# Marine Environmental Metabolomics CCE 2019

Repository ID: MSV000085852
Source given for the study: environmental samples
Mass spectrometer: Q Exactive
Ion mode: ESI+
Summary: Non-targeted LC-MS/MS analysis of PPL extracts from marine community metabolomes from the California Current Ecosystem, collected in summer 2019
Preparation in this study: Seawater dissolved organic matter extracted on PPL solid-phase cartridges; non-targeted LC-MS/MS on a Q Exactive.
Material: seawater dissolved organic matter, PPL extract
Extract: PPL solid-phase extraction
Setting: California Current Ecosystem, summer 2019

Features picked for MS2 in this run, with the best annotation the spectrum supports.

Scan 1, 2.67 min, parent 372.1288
337.092:1.00 = C16H17O8+ (loss of H2O + NH3)|337.129:0.78|355.103:0.77 = C16H19O9+ (loss of NH3)|319.118:0.65|291.087:0.63 = C15H15O6+ (loss of CH7NO3)|309.097:0.59 = C15H17O7+ (loss of CH5NO2)|291.123:0.49|273.112:0.47|319.082:0.45 = C16H15O7+ (loss of 2 H2O + NH3)|355.141:0.42
Interpretation: Composition C16H22NO9+; not identified further. Estimated probability 1.00.

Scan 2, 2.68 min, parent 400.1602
365.125:1.00 = C18H21O8+ (loss of H2O + NH3)|347.113:0.69 = C18H19O7+ (loss of 2 H2O + NH3)|383.135:0.64 = C18H23O9+ (loss of NH3)|319.118:0.59 = C17H19O6+ (loss of CH7NO3)|365.086:0.55|301.107:0.42 = C17H17O5+ (loss of CH9NO4)|337.129:0.36 = C17H21O7+ (loss of CH5NO2)|273.112:0.36 = C16H17O4+ (loss of C2H9NO5)|99.045:0.35 = C5H7O2+|155.034:0.34 = C7H7O4+
Interpretation: Ion C18H26NO9+, likely [M+NH4]+ of C18H22O9; structure open. Estimated probability 0.96.

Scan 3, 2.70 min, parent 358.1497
323.114:1.00 = C16H19O7+ (loss of H2O + NH3)|341.125:0.68 = C16H21O8+ (loss of NH3)|305.102:0.62 = C16H17O6+ (loss of 2 H2O + NH3)|277.108:0.55 = C15H17O5+ (loss of CH7NO3)|323.076:0.45|259.097:0.36 = C15H15O4+ (loss of CH9NO4)|295.119:0.35 = C15H19O6+ (loss of CH5NO2)|231.102:0.32 = C14H15O3+ (loss of C2H9NO5)|341.087:0.27|294.098:0.25 = C14H16NO6+ (loss of C2H8O2)
Interpretation: Composition C16H24NO8+; not identified further. Estimated probability 1.00.

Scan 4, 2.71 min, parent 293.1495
293.151:1.00 = precursor|275.139:0.28 = C15H19N2O3+ (loss of H2O)|275.103:0.12|247.145:0.06 = C14H19N2O2+ (loss of CH2O2)|247.112:0.04|231.149:0.04|275.066:0.04|276.123:0.04 = C15H18NO4+ (loss of NH3)|261.124:0.03 = C14H17N2O3+ (loss of CH4O)|231.115:0.03
Interpretation: Composition C15H21N2O4+; not identified further. Estimated probability 1.00.

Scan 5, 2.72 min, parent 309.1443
309.145:1.00 = precursor|291.134:0.35 = C15H19N2O4+ (loss of H2O)|223.108:0.15 = C11H15N2O3+ (loss of C4H6O2)|291.098:0.13|263.139:0.09 = C14H19N2O3+ (loss of CH2O2)|292.119:0.09 = C15H18NO5+ (loss of NH3)|205.098:0.09 = C11H13N2O2+ (loss of C4H8O3)|273.123:0.09 = C15H17N2O3+ (loss of 2 H2O)|247.145:0.08 = C14H19N2O2+ (loss of CH2O3)|274.108:0.07 = C15H16NO4+ (loss of H2O + NH3)
Interpretation: Composition C15H21N2O5+; not identified further. Estimated probability 0.99.

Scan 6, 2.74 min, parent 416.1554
381.119:1.00 = C18H21O9+ (loss of H2O + NH3)|363.108:0.86 = C18H19O8+ (loss of 2 H2O + NH3)|335.113:0.75 = C17H19O7+ (loss of CH7NO3)|317.102:0.54 = C17H17O6+ (loss of CH9NO4)|353.124:0.45 = C17H21O8+ (loss of CH5NO2)|399.131:0.44 = C18H23O10+ (loss of NH3)|345.097:0.36 = C18H17O7+ (loss of H9NO3)|289.107:0.36 = C16H17O5+ (loss of C2H9NO5)|271.097:0.29 = C16H15O4+ (loss of C2H11NO6)|299.092:0.27 = C17H15O5+ (loss of CH11NO5)
Interpretation: Ion C18H26NO10+, likely [M+NH4]+ of C18H22O10; structure open. Estimated probability 0.98.

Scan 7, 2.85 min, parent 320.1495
320.150:1.00 = precursor|230.154:0.68 = C15H20NO+ (loss of C2H2O4)|258.149:0.26 = C16H20NO2+ (loss of CH2O3)|276.159:0.12 = C16H22NO3+ (loss of CO2)|202.123:0.07 = C13H16NO+ (loss of C4H6O4)|240.138:0.05 = C16H18NO+ (loss of CH4O4)|302.112:0.05|285.097:0.05|202.159:0.04 = C14H20N+ (loss of C3H2O5)|239.092:0.04 = C12H15O5+ (loss of C5H7N)
Interpretation: Ion C17H22NO5+, likely [M+H]+ of C17H21NO5; structure open. Estimated probability 0.88.

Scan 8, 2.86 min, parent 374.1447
339.108:1.00 = C16H19O8+ (loss of H2O + NH3)|321.097:0.73 = C16H17O7+ (loss of 2 H2O + NH3)|293.103:0.66 = C15H17O6+ (loss of CH7NO3)|357.116:0.49|275.092:0.48 = C15H15O5+ (loss of CH9NO4)|311.113:0.44 = C15H19O7+ (loss of CH5NO2)|247.097:0.32 = C14H15O4+ (loss of C2H9NO5)|303.087:0.27 = C16H15O6+ (loss of H9NO3)|321.133:0.26|265.108:0.24 = C14H17O5+ (loss of C2H7NO4)
Interpretation: Ion C16H24NO9+, likely [M+NH4]+ of C16H20O9; structure open. Estimated probability 0.99.

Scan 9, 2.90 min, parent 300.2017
89.060:1.00 = C4H9O2+ from *CCOCCO|133.086:0.61|283.175:0.45 = C12H27O7+ (loss of NH3)|177.112:0.16
Interpretation: Hexaethylene glycol, OCCOCCOCCOCCOCCOCCO; C12H26O7, [M+NH4]+. No standard was run. Likely class: Organooxygen compounds. Estimated probability 0.95.
Possible structures for C12H26O7 [M+NH4]+ (probability): Hexaethylene glycol, OCCOCCOCCOCCOCCOCCO 0.95; other 0.05

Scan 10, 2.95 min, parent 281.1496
281.150:1.00 = precursor|147.092:0.20 = C9H11N2+ (loss of C5H10O4)|263.140:0.12 = C14H19N2O3+ (loss of H2O)|263.104:0.12|264.124:0.05 = C14H18NO4+ (loss of NH3)|235.108:0.04 = C12H15N2O3+ (loss of C2H6O)|192.102:0.03 = C11H14NO2+ (loss of C3H7NO2)|249.091:0.03|219.115:0.03|147.081:0.03 = C10H11O+ (loss of C4H10N2O3)
Interpretation: Composition C14H21N2O4+; not identified further. Estimated probability 0.94.

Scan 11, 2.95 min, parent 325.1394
325.140:1.00 = precursor|307.129:0.66 = C15H19N2O5+ (loss of H2O)|308.111:0.22|279.134:0.21|262.107:0.20|124.076:0.17 = C7H10NO+|136.076:0.17 = C8H10NO+ (loss of C7H11NO5)|261.124:0.15 = C14H17N2O3+ (loss of CH2O2 + H2O)|280.118:0.15|289.116:0.14
Interpretation: Composition C15H21N2O6+; not identified further. Estimated probability 0.99.

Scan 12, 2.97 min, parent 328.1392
103.040:1.00 = C4H7O3+|311.115:0.80|328.141:0.70 = precursor|293.103:0.60 = C15H17O6+ (loss of H2O + NH3)|310.130:0.58 = C15H20NO6+ (loss of H2O)|247.097:0.49 = C14H15O4+ (loss of CH7NO3)|275.092:0.39 = C15H15O5+ (loss of 2 H2O + NH3)|265.108:0.36 = C14H17O5+ (loss of CH5NO2)|310.093:0.36|264.087:0.25 = C13H14NO5+ (loss of C2H8O2)
Interpretation: Composition C15H22NO7+; not identified further. Estimated probability 1.00.

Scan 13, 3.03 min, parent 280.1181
248.092:1.00 = C13H14NO4+ (loss of CH4O)|280.118:0.57 = precursor|262.107:0.16 = C14H16NO4+ (loss of H2O)|189.078:0.08|202.087:0.07 = C12H12NO2+ (loss of C2H6O3)|234.111:0.06|174.091:0.05 = C11H12NO+ (loss of C3H6O4)|220.099:0.05|262.145:0.04
Interpretation: Composition C14H18NO5+; not identified further. Estimated probability 1.00.

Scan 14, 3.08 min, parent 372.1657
337.129:1.00 = C17H21O7+ (loss of H2O + NH3)|337.092:0.93|319.118:0.66 = C17H19O6+ (loss of 2 H2O + NH3)|309.097:0.61 = C15H17O7+ (loss of C2H9NO)|355.103:0.61|355.140:0.58 = C17H23O8+ (loss of NH3)|291.123:0.53 = C16H19O5+ (loss of CH7NO3)|291.087:0.53 = C15H15O6+ (loss of C2H11NO2)|319.082:0.47|273.112:0.45 = C16H17O4+ (loss of CH9NO4)
Interpretation: Composition C17H26NO8+; not identified further. Estimated probability 1.00.

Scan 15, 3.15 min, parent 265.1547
265.155:1.00 = precursor|247.144:0.68 = C14H19N2O2+ (loss of H2O)|219.150:0.20 = C13H19N2O+ (loss of CH2O2)|247.109:0.06|215.118:0.06 = C13H15N2O+ (loss of CH6O2)|233.129:0.03 = C13H17N2O2+ (loss of CH4O)
Interpretation: Composition C14H21N2O3+; not identified further. Estimated probability 1.00.

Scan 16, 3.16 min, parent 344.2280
89.060:1.00 = C4H9O2+|133.086:0.71|327.201:0.33 = C14H31O8+ (loss of NH3)|177.112:0.15 = C8H17O4+ (loss of C6H17NO4)|309.100:0.14|327.112:0.10|263.094:0.09|309.137:0.09|281.102:0.09|291.127:0.07
Interpretation: [M+NH4]+ of C14H30O8: heptaethylene glycol, OCCOCCOCCOCCOCCOCCOCCO, or an isomer much like it. Estimated probability 0.90.
Possible structures for C14H30O8 [M+NH4]+ (probability): heptaethylene glycol, OCCOCCOCCOCCOCCOCCOCCO 0.15; other 0.85

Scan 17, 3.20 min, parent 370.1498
353.124:1.00 = C17H21O8+ (loss of NH3)|335.114:1.00 = C17H19O7+ (loss of H2O + NH3)|370.150:0.60 = precursor|289.108:0.56 = C16H17O5+ (loss of CH7NO3)|317.103:0.54 = C17H17O6+ (loss of 2 H2O + NH3)|307.119:0.51 = C16H19O6+ (loss of CH5NO2)|352.104:0.41|352.141:0.40 = C17H22NO7+ (loss of H2O)|271.097:0.35 = C16H15O4+ (loss of CH9NO4)|243.102:0.27 = C15H15O3+ (loss of C2H9NO5)
Interpretation: Composition C17H24NO8+; not identified further. Estimated probability 1.00.

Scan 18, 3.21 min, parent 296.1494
296.151:1.00 = precursor|250.144:0.31 = C14H20NO3+ (loss of CH2O2)|165.091:0.19 = C10H13O2+ (loss of C5H9NO3)|149.096:0.19 = C10H13O+ (loss of C5H9NO4)|278.103:0.18|192.102:0.14 = C11H14NO2+ (loss of C4H8O3)|208.133:0.12 = C12H18NO2+ (loss of C3H4O3)|191.107:0.11 = C12H15O2+ (loss of C3H7NO3)|238.108:0.11 = C12H16NO4+ (loss of C3H6O)|250.108:0.10 = C13H16NO4+ (loss of C2H6O)
Interpretation: Ion C15H22NO5+, likely [M+H]+ of C15H21NO5; structure open. Estimated probability 0.88.

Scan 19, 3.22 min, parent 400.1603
365.124:1.00 = C18H21O8+ (loss of H2O + NH3)|319.118:0.72 = C17H19O6+ (loss of CH7NO3)|347.113:0.63 = C18H19O7+ (loss of 2 H2O + NH3)|383.135:0.56 = C18H23O9+ (loss of NH3)|337.129:0.45 = C17H21O7+ (loss of CH5NO2)|301.107:0.43 = C17H17O5+ (loss of CH9NO4)|273.112:0.34 = C16H17O4+ (loss of C2H9NO5)|365.086:0.33|329.102:0.25|259.097:0.23 = C15H15O4+ (loss of C3H11NO5)
Interpretation: Composition C18H26NO9+; not identified further. Estimated probability 1.00.

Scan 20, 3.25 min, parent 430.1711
395.135:1.00 = C19H23O9+ (loss of H2O + NH3)|377.124:0.99 = C19H21O8+ (loss of 2 H2O + NH3)|349.129:0.77 = C18H21O7+ (loss of CH7NO3)|331.118:0.73 = C18H19O6+ (loss of CH9NO4)|395.096:0.51|359.113:0.49 = C19H19O7+ (loss of H9NO3)|367.140:0.44 = C18H23O8+ (loss of CH5NO2)|303.123:0.44 = C17H19O5+ (loss of C2H9NO5)|349.092:0.39|413.152:0.34
Interpretation: Ion C19H28NO10+, likely [M+NH4]+ of C19H24O10; structure open. Estimated probability 0.98.

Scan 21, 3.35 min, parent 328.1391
99.045:1.00 = C5H7O2+|293.103:0.75 = C15H17O6+ (loss of H2O + NH3)|311.114:0.74 = C15H19O7+ (loss of NH3)|265.108:0.51 = C14H17O5+ (loss of CH5NO2)|310.129:0.47 = C15H20NO6+ (loss of H2O)|275.128:0.47|247.097:0.43 = C14H15O4+ (loss of CH7NO3)|293.139:0.37|311.151:0.36|275.092:0.35 = C15H15O5+ (loss of 2 H2O + NH3)
Interpretation: Composition C15H22NO7+; not identified further. Estimated probability 1.00.

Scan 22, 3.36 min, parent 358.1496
103.039:1.00 = C4H7O3+|89.060:0.59 = C4H9O2+|133.086:0.48|87.045:0.32 = C4H7O2+|323.113:0.32 = C16H19O7+ (loss of H2O + NH3)|341.124:0.22 = C16H21O8+ (loss of NH3)|341.181:0.20|277.108:0.19 = C15H17O5+ (loss of CH7NO3)|305.102:0.19 = C16H17O6+ (loss of 2 H2O + NH3)|295.118:0.17 = C15H19O6+ (loss of CH5NO2)
Interpretation: Composition C16H24NO8+; not identified further. Estimated probability 1.00.

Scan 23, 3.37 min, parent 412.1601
377.125:1.00 = C19H21O8+ (loss of H2O + NH3)|395.134:0.85 = C19H23O9+ (loss of NH3)|359.113:0.56 = C19H19O7+ (loss of 2 H2O + NH3)|331.118:0.56 = C18H19O6+ (loss of CH7NO3)|349.130:0.44 = C18H21O7+ (loss of CH5NO2)|313.107:0.41 = C18H17O5+ (loss of CH9NO4)|285.112:0.35 = C17H17O4+ (loss of C2H9NO5)|394.150:0.26|303.124:0.23 = C17H19O5+ (loss of C2H7NO4)|359.150:0.20
Interpretation: Composition C19H26NO9+; not identified further. Estimated probability 1.00.

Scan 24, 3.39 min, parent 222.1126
222.112:1.00 = precursor|204.102:0.95 = C12H14NO2+ (loss of H2O)|176.071:0.15 = C10H10NO2+ (loss of C2H6O)|175.063:0.14 = C10H9NO2+•|204.137:0.09|176.106:0.08|190.086:0.07 = C11H12NO2+ (loss of CH4O)|204.068:0.06|147.068:0.04
Interpretation: Ion C12H16NO3+, likely [M+H]+ of C12H15NO3; structure open. Estimated probability 0.93.

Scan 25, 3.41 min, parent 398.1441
363.109:1.00 = C18H19O8+ (loss of H2O + NH3)|381.120:0.70 = C18H21O9+ (loss of NH3)|363.145:0.66|317.103:0.57 = C17H17O6+ (loss of CH7NO3)|380.133:0.56|345.135:0.52|335.114:0.49 = C17H19O7+ (loss of CH5NO2)|381.158:0.49|345.097:0.48 = C18H17O7+ (loss of 2 H2O + NH3)|317.139:0.36
Interpretation: Composition C18H24NO9+; not identified further. Estimated probability 0.95.

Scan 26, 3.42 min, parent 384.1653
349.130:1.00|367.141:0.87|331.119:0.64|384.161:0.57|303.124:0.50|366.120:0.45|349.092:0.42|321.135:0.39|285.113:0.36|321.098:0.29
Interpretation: Not annotated.

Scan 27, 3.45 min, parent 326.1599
326.160:1.00 = precursor|280.154:0.87 = C15H22NO4+ (loss of CH2O2)|88.040:0.22 = C3H6NO2+|308.113:0.16|308.150:0.13 = C16H22NO5+ (loss of H2O)|95.086:0.12 = C7H11+|309.140:0.11|140.071:0.11 = C7H10NO2+ (loss of C9H14O4)|94.066:0.10 = C6H8N+|234.149:0.08 = C14H20NO2+ (loss of C2H4O4)
Interpretation: Ion C16H24NO6+, likely [M+H]+ of C16H23NO6; structure open. Estimated probability 0.95.

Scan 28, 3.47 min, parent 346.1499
311.113:1.00 = C15H19O7+ (loss of H2O + NH3)|265.107:0.63 = C14H17O5+ (loss of CH7NO3)|293.102:0.60 = C15H17O6+ (loss of 2 H2O + NH3)|283.118:0.50 = C14H19O6+ (loss of CH5NO2)|247.097:0.43 = C14H15O4+ (loss of CH9NO4)|329.123:0.38|219.102:0.32 = C13H15O3+ (loss of C2H9NO5)|237.112:0.23|275.092:0.21 = C15H15O5+ (loss of H9NO3)|293.138:0.20
Interpretation: Ion C15H24NO8+, likely [M+NH4]+ of C15H20O8; structure open. Estimated probability 0.99.

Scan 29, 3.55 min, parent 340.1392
322.130:1.00 = C16H20NO6+ (loss of H2O)|340.140:0.83 = precursor|323.115:0.47 = C16H19O7+ (loss of NH3)|304.119:0.44 = C16H18NO5+ (loss of 2 H2O)|323.148:0.39|305.103:0.38 = C16H17O6+ (loss of H2O + NH3)|294.134:0.32 = C15H20NO5+ (loss of CH2O2)|305.141:0.32|276.124:0.31 = C15H18NO4+ (loss of CH2O2 + H2O)|262.109:0.29 = C14H16NO4+ (loss of C2H6O3)
Interpretation: Composition C16H22NO7+; not identified further. Estimated probability 1.00.

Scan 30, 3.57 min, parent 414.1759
379.141:1.00 = C19H23O8+ (loss of H2O + NH3)|361.129:0.90 = C19H21O7+ (loss of 2 H2O + NH3)|379.102:0.88|333.134:0.68 = C18H21O6+ (loss of CH7NO3)|397.152:0.59 = C19H25O9+ (loss of NH3)|315.123:0.59 = C18H19O5+ (loss of CH9NO4)|333.097:0.56 = C17H17O7+ (loss of C2H11NO2)|397.113:0.45|343.119:0.42 = C19H19O6+ (loss of H9NO3)|287.129:0.40 = C17H19O4+ (loss of C2H9NO5)
Interpretation: Ion C19H28NO9+, likely [M+NH4]+ of C19H24O9; structure open. Estimated probability 0.98.

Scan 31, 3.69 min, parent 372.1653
337.128:1.00 = C17H21O7+ (loss of H2O + NH3)|319.118:0.71 = C17H19O6+ (loss of 2 H2O + NH3)|355.139:0.62 = C17H23O8+ (loss of NH3)|291.123:0.62 = C16H19O5+ (loss of CH7NO3)|99.045:0.52 = C5H7O2+|273.113:0.43 = C16H17O4+ (loss of CH9NO4)|337.091:0.43|309.134:0.40 = C16H21O6+ (loss of CH5NO2)|291.087:0.28 = C15H15O6+ (loss of C2H11NO2)|355.102:0.28
Interpretation: Ion C17H26NO8+, likely [M+NH4]+ of C17H22O8; structure open. Estimated probability 0.96.

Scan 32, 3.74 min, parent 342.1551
117.055:1.00 = C5H9O3+|324.872:0.76|197.968:0.48|307.119:0.44 = C16H19O6+ (loss of H2O + NH3)|325.130:0.38 = C16H21O7+ (loss of NH3)|103.039:0.29 = C4H7O3+|261.113:0.27 = C15H17O4+ (loss of CH7NO3)|289.108:0.21 = C16H17O5+ (loss of 2 H2O + NH3)|279.123:0.20 = C15H19O5+ (loss of CH5NO2)|243.102:0.12 = C15H15O3+ (loss of CH9NO4)
Interpretation: Ion C16H24NO7+, likely [M+NH4]+ of C16H20O7; structure open. Estimated probability 0.97.

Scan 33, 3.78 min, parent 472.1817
419.134:1.00 = C21H23O9+ (loss of 2 H2O + NH3)|437.149:0.96|391.142:0.77|373.129:0.69 = C20H21O7+ (loss of CH9NO4)|401.120:0.51|409.155:0.43|345.134:0.40 = C19H21O6+ (loss of C2H9NO5)|455.161:0.38|331.118:0.34 = C18H19O6+ (loss of C3H11NO5)|391.100:0.34
Interpretation: Ion C21H30NO11+, likely [M+NH4]+ of C21H26O11; structure open. Estimated probability 0.95.

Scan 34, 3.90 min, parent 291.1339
291.134:1.00 = precursor|245.129:0.40 = C14H17N2O2+ (loss of CH2O2)|124.076:0.22 = C7H10NO+ (loss of C8H9NO3)|273.123:0.20|274.108:0.10 = C15H16NO4+ (loss of NH3)|147.092:0.08 = C9H11N2+ (loss of C6H8O4)|246.113:0.08 = C14H16NO3+ (loss of CH3NO)|259.108:0.07 = C14H15N2O3+ (loss of CH4O)|215.119:0.06 = C13H15N2O+ (loss of C2H4O3)|228.103:0.05 = C14H14NO2+ (loss of CH5NO2)
Interpretation: Composition C15H19N2O4+; not identified further. Estimated probability 1.00.

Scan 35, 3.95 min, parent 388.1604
353.124:1.00 = C17H21O8+ (loss of H2O + NH3)|335.113:0.71 = C17H19O7+ (loss of 2 H2O + NH3)|307.118:0.71 = C16H19O6+ (loss of CH7NO3)|325.129:0.48 = C16H21O7+ (loss of CH5NO2)|289.108:0.47 = C16H17O5+ (loss of CH9NO4)|371.043:0.44|371.132:0.40|261.113:0.33 = C15H17O4+ (loss of C2H9NO5)|335.150:0.31|293.103:0.27 = C15H17O6+ (loss of C2H9NO3)
Interpretation: Ion C17H26NO9+, likely [M+NH4]+ of C17H22O9; structure open. Likely class: Prenol lipids. Estimated probability 0.99.

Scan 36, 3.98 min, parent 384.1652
349.129:1.00 = C18H21O7+ (loss of H2O + NH3)|367.139:0.79 = C18H23O8+ (loss of NH3)|303.124:0.53 = C17H19O5+ (loss of CH7NO3)|331.118:0.50 = C18H19O6+ (loss of 2 H2O + NH3)|321.134:0.41 = C17H21O6+ (loss of CH5NO2)|285.113:0.29 = C17H17O4+ (loss of CH9NO4)|384.161:0.28|257.118:0.25 = C16H17O3+ (loss of C2H9NO5)|366.119:0.22|366.156:0.21 = C18H24NO7+ (loss of H2O)
Interpretation: Composition C18H26NO8+; not identified further. Estimated probability 1.00.

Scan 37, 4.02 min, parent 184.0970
124.076:1.00 = C7H10NO+ (loss of C2H4O2)|184.097:0.58 = precursor|166.086:0.25 = C9H12NO2+ (loss of H2O)|138.091:0.24 = C8H12NO+ (loss of CH2O2)|110.060:0.16 = C6H8NO+ (loss of C3H6O2)|166.123:0.09
Interpretation: Composition C9H14NO3+; not identified further. Estimated probability 1.00.

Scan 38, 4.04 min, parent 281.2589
281.259:1.00 = precursor|84.081:0.62 = C5H10N+ (loss of C12H23NO)|81.071:0.37 = C6H9+|98.097:0.20 = C6H12N+ (loss of C11H21NO)|127.123:0.19 = C7H15N2+ (loss of C10H18O)|95.086:0.10 = C7H11+ (loss of C10H22N2O)|137.133:0.10 = C10H17+ (loss of C7H16N2O)|125.108:0.07 = C7H13N2+ (loss of C10H20O)|264.123:0.04|79.055:0.03 = C6H7+
Interpretation: Composition C17H33N2O+; not identified further. Estimated probability 0.99.
